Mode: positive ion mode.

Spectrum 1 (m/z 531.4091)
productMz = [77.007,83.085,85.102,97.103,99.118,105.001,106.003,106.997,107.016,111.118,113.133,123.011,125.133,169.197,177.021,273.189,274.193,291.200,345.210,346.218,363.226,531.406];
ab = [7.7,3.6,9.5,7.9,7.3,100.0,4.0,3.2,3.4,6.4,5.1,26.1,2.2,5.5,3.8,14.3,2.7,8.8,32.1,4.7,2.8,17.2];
annotation = ["","","C6H13+","C7H13+","C7H15+","C3H5O2S+","","","","C8H15+","C8H17+","C3H7O3S+","C9H17+","C12H25+","","C15H29O2S+","","C15H31O3S+","C18H33O4S+","","","precursor"]
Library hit: CCCCCCCCCCCCOC(=O)CCSCCC(=O)OCCCCCCC(O)CCCCC; C30H58O5S; [M+H]+. Branching and double-bond position are not determined by this spectrum. Elutes at 8.2 min.

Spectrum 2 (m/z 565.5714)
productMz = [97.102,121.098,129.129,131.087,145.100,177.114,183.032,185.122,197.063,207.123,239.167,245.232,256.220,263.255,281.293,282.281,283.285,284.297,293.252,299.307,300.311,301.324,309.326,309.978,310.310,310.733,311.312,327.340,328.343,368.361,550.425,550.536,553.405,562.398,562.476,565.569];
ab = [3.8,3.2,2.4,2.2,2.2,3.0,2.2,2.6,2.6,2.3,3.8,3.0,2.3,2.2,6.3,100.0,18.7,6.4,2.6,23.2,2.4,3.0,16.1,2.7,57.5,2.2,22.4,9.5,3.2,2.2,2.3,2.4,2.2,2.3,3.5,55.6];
Unassigned. Elutes at 8.3 min.

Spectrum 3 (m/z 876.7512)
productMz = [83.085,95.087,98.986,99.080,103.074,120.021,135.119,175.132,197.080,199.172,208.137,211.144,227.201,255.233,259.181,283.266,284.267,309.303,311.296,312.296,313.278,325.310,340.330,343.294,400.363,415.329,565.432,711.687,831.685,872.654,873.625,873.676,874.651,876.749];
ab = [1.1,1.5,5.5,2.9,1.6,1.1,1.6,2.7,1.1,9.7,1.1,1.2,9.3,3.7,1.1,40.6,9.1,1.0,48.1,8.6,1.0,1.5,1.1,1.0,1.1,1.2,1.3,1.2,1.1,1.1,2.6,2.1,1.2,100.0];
Unassigned. Elutes at 8.5 min.

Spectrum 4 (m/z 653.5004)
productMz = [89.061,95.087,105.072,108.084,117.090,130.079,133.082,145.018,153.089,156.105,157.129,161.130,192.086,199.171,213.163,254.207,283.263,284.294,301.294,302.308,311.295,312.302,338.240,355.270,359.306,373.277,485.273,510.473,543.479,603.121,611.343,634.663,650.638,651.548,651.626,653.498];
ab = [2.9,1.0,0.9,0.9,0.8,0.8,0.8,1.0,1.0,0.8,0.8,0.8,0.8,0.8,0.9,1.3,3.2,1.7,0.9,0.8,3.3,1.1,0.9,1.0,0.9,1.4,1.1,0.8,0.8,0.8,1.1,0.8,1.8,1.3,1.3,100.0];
No confident match or formula. Elutes at 8.5 min.

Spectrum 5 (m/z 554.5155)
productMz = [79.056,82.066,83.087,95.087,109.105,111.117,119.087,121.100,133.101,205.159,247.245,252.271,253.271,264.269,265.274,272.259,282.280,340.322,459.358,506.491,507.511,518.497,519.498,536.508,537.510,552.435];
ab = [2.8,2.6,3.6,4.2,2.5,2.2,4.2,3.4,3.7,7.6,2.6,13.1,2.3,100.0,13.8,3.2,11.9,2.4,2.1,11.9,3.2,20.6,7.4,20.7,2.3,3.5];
annotation = ["","","","C7H11+","","","C9H11+","","","C14H21O+","","C17H34N+","","C18H34N+","","","C18H36NO+","","","","","C34H64NO2+ (loss of 2 H2O)","","C34H66NO3+ (loss of H2O)","",""]
Likely formula C34H67NO4 ([M+H]+, ion C34H68NO4+). Class: Organooxygen compounds. Estimated probability 0.94. Elutes at 8.5 min.

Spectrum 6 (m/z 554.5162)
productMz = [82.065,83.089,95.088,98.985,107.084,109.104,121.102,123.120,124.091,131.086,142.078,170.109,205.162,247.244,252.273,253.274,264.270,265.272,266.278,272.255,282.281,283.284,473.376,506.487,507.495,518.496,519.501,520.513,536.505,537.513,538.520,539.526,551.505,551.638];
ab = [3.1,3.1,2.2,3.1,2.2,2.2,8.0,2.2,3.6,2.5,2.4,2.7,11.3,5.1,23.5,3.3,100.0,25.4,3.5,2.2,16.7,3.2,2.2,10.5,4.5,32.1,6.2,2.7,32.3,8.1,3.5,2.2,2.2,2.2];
annotation = ["","","","","","","C9H13+","","","","","","","C18H31+","","","C18H34N+","","","","C18H36NO+","","","","","C34H64NO2+ (loss of 2 H2O)","","","C34H66NO3+ (loss of H2O)","","","","",""]
Likely formula C34H67NO4 ([M+H]+, ion C34H68NO4+). Estimated probability 0.94. Elutes at 8.5 min.

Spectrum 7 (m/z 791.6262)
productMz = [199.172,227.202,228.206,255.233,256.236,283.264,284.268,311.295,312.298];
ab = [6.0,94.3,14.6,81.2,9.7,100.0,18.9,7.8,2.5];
Unassigned. Elutes at 8.6 min.

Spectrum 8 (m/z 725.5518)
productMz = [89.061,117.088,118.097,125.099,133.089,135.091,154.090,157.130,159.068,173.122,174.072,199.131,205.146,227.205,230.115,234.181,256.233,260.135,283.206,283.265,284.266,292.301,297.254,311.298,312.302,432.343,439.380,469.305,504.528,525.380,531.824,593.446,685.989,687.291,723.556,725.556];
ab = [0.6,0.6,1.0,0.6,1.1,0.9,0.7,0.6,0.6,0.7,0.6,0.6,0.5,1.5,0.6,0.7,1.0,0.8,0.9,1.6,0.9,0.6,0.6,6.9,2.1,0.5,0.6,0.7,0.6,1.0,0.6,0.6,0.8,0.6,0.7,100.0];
Unassigned. Elutes at 8.8 min.

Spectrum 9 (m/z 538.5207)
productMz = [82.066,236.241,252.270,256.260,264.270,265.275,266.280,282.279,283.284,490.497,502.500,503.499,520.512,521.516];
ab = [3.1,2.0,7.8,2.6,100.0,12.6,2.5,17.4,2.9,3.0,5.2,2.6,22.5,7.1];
annotation = ["","","C17H34N+","","C18H34N+","","","C18H36NO+","","","C34H64NO+ (loss of 2 H2O)","","C34H66NO2+ (loss of H2O)",""]
Lipid: Cer 18:1;O2/16:0 (C34H67NO3, [M+H]+). Elutes at 8.9 min.

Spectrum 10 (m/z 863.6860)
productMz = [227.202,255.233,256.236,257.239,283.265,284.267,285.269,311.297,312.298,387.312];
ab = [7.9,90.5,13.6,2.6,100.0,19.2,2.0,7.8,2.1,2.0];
Unassigned. Elutes at 8.9 min.

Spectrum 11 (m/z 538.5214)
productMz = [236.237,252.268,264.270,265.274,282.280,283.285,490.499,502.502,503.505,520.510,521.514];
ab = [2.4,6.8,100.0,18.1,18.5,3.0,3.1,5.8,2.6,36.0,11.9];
annotation = ["","","C18H34N+","","C18H36NO+","","","C34H64NO+ (loss of 2 H2O)","","C34H66NO2+ (loss of H2O)",""]
[M+H]+ of Cer 18:1;O2/16:0, C34H67NO3 (rule-based lipid annotation). Elutes at 8.9 min.

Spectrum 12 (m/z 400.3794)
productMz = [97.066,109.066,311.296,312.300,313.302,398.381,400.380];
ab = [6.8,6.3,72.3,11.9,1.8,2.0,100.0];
annotation = ["C6H9O+","C7H9O+","C20H39O2+ (loss of C4H11NO)","","","","precursor"]
The ion is C24H50NO3+. Estimated probability 0.98. Elutes at 9.0 min.
Possible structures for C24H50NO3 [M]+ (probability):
- 2-hydroxyethyl-dimethyl-(2-octadecanoyloxyethyl)azanium, CCCCCCCCCCCCCCCCCC(=O)OCC[N+](C)(C)CCO: 0.42
- something else: 0.58

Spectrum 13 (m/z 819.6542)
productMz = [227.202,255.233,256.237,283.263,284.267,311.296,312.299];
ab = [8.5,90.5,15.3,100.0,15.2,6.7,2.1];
No confident match or formula. Elutes at 9.0 min.

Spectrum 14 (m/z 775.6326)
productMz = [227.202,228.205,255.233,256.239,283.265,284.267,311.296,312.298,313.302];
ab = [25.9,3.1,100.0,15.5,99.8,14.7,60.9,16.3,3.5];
Not annotated. Elutes at 9.2 min.

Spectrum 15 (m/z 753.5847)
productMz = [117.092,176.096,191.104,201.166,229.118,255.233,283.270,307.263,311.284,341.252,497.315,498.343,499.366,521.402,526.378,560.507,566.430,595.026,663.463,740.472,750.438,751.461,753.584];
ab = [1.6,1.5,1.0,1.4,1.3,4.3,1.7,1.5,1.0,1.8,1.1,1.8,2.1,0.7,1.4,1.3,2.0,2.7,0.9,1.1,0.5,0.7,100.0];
No confident match or formula. Elutes at 9.3 min.

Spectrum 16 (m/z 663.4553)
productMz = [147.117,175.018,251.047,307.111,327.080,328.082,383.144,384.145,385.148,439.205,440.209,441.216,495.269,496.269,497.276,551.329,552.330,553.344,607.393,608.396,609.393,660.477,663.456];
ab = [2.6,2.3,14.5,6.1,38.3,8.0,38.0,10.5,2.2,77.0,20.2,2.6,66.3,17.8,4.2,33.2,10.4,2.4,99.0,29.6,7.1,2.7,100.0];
annotation = ["","","","","C18H16O4P+","","C22H24O4P+","","","C26H32O4P+","","","C30H40O4P+","","","C34H48O4P+","","","C38H56O4P+ (loss of C4H8)","","","","precursor"]
Neutral formula C42H63O4P ([M+H]+); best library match Tris(2,4-di-tert-butylphenyl)phosphate, SMILES CC(C)(C)c1ccc(OP(=O)(Oc2ccc(C(C)(C)C)cc2C(C)(C)C)Oc2ccc(C(C)(C)C)cc2C(C)(C)C)c(C(C)(C)C)c1. Elutes at 9.3 min.

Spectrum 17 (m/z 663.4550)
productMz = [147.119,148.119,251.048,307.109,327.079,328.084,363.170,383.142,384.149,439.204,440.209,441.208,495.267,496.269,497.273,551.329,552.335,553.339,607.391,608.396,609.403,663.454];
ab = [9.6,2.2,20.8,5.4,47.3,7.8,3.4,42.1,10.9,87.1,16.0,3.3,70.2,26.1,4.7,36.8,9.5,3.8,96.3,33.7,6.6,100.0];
annotation = ["","","","","C18H16O4P+","","","C22H24O4P+","C22H25O4P+•","C26H32O4P+","","","C30H40O4P+","","","C34H48O4P+","","","C38H56O4P+ (loss of C4H8)","","","precursor"]
[M+H]+, C42H63O4P, CC(C)(C)c1ccc(OP(=O)(Oc2ccc(C(C)(C)C)cc2C(C)(C)C)Oc2ccc(C(C)(C)C)cc2C(C)(C)C)c(C(C)(C)C)c1, Tris(2,4-di-tert-butylphenyl)phosphate [level 2]. Elutes at 9.4 min.

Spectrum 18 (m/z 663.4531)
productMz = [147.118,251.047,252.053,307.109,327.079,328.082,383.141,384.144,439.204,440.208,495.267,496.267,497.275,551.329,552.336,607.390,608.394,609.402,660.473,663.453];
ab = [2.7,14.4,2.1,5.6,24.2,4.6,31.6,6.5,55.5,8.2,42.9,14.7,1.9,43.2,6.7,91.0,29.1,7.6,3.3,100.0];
annotation = ["","","","","C18H16O4P+","","","","C26H32O4P+","","C30H40O4P+","","","C34H48O4P+","","","","","","precursor"]
Neutral formula C42H63O4P ([M+H]+); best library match Tris(2,4-di-tert-butylphenyl)phosphate, SMILES CC(C)(C)c1ccc(OP(=O)(Oc2ccc(C(C)(C)C)cc2C(C)(C)C)Oc2ccc(C(C)(C)C)cc2C(C)(C)C)c(C(C)(C)C)c1. Compound class: Organic phosphoric acids and derivatives. Elutes at 9.4 min.

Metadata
Organism: Homo sapiens
Acquired on: maXis
Extract: 90% ethanol
Method: RP C18 LC-MS/MS positive, maXis qTOF
Material: feces (swab extract)
Title: AMG 500 antibiotics 09222016
